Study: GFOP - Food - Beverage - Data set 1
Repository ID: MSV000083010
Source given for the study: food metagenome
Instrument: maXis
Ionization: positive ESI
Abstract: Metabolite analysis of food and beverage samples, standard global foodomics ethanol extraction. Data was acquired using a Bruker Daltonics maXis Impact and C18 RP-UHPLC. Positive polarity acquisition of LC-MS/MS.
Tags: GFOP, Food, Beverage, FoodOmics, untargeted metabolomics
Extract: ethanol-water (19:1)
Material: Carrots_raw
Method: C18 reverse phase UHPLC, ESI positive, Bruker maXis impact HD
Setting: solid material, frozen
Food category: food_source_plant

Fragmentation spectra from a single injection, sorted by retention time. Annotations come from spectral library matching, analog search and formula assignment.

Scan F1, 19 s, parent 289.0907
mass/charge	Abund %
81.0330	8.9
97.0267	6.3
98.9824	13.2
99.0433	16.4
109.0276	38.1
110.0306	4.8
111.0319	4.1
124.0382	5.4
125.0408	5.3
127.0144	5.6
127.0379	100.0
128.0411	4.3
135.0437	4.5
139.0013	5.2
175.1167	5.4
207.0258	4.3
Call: The ion is C12H17O8+.
Peak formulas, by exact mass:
  81.0330: C5H5O+
  97.0267: C5H5O2+
  99.0433: C5H7O2+
  109.0276: C6H5O2+
  127.0379: C6H7O3+
  135.0437: C8H7O2+

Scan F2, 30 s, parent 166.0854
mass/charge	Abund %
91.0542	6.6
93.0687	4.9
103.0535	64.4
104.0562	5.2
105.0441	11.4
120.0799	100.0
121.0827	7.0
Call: [M+H]+ of Phenylalanine (C9H11NO2); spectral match. NC(Cc1ccccc1)C(=O)O.
Peak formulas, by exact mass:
  91.0542: C7H7+ benzyl/tropylium
  93.0687: C7H9+ (C2H3NO2 lost)
  103.0535: C8H7+ (CH5NO2 lost)
  120.0799: C8H10N+ phenylalanine immonium

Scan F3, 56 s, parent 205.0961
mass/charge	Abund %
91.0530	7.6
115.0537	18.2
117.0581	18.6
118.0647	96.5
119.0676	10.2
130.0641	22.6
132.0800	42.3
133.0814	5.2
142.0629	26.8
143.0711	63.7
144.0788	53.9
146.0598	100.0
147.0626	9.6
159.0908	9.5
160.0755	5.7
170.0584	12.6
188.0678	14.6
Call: Level 2: Tryptophan | C11H12N2O2 | [M+H]+ | c12ccccc1[nH]cc2CC(N)C(=O)O.
Peak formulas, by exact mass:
  91.0530: C7H7+
  115.0537: C9H7+ (C2H6N2O2 lost)
  118.0647: C8H8N+ (C3H5NO2 lost)
  130.0641: C9H8N+ indolylmethyl (quinolinium)
  132.0800: C9H10N+ (C2H3NO2 lost)
  143.0711: C10H9N+•
  146.0598: C9H8NO+ (C2H5NO lost)
  159.0908: C10H11N2+ tryptophan immonium
  170.0584: C11H8NO+ (H2O + NH3 lost)

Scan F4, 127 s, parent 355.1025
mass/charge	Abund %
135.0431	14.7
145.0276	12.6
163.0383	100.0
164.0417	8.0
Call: [M+H]+, C16H18O9, O=C(C=Cc1ccc(O)c(O)c1)OC1CC(O)(C(=O)O)CC(O)C1O, Chlorogenic Acid [level 2] The spectrum does not separate it from Cryptochlorogenic acid (O=C(C=Cc1ccc(O)c(O)c1)OC1C(O)CC(O)(C(=O)O)CC1O).
Peak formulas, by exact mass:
  135.0431: C8H7O2+
  145.0276: C9H5O2+
  163.0383: C9H7O3+

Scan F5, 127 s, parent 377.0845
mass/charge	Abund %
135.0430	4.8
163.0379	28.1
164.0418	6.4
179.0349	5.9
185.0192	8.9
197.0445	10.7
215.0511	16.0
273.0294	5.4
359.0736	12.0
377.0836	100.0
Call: [M+Na]+ of Chlorogenic Acid (C16H18O9); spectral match. O=C(C=Cc1ccc(O)c(O)c1)OC1CC(O)(C(=O)O)CC(O)C1O.
Peak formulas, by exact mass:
  163.0379: C9H7O3+ caffeoyl acylium
  185.0192: C9H6NaO3+
  197.0445: C9H9O5+
  215.0511: C7H12NaO6+
  359.0736: C16H16NaO8+ (H2O lost)
  377.0836: precursor

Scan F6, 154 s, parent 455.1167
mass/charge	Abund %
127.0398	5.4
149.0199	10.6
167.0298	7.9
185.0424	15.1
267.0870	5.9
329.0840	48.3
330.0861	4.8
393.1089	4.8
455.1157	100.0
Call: [M+Na]+ of C18H24O12. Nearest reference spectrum Licoagroside B, Cc1occc(=O)c1OC1OC(COC(=O)CC(C)(O)CC(=O)O)C(O)C(O)C1O; the fit is partial, so an isomer is as likely.
Peak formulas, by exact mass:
  149.0199: C6H6NaO3+
  185.0424: C8H9O5+
  455.1157: precursor

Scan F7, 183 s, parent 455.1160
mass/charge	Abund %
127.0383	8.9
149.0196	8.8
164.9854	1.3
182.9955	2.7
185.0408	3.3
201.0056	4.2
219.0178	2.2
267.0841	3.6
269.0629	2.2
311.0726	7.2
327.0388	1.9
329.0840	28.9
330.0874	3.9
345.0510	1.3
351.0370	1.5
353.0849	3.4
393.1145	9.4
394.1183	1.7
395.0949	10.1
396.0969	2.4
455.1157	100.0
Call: Formula C18H24O12, ion [M+Na]+. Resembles Licoagroside B (Cc1occc(=O)c1OC1OC(COC(=O)CC(C)(O)CC(=O)O)C(O)C(O)C1O) but not peak for peak; possibly an isomer.
Peak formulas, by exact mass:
  127.0383: C6H7O3+
  149.0196: C6H6NaO3+
  185.0408: C6H10NaO5+
  393.1145: C17H22NaO9+ (CH2O3 lost)
  455.1157: precursor

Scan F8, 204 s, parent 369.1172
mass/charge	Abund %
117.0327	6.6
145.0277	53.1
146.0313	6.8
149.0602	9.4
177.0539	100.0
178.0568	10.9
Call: [M+H]+, C17H20O9, c1cc(C=CC(=O)OC2C(O)CC(O)(C(=O)O)CC2O)cc(OC)c1O, 4-Feruloylquinic acid [level 2] Ambiguous: 3-O-Feruloylquinic acid (COc1cc(C=CC(=O)OC2CC(O)(C(=O)O)CC(O)C2O)ccc1O) fits too.
Peak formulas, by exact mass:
  117.0327: C8H5O+
  145.0277: C9H5O2+
  177.0539: C10H9O3+
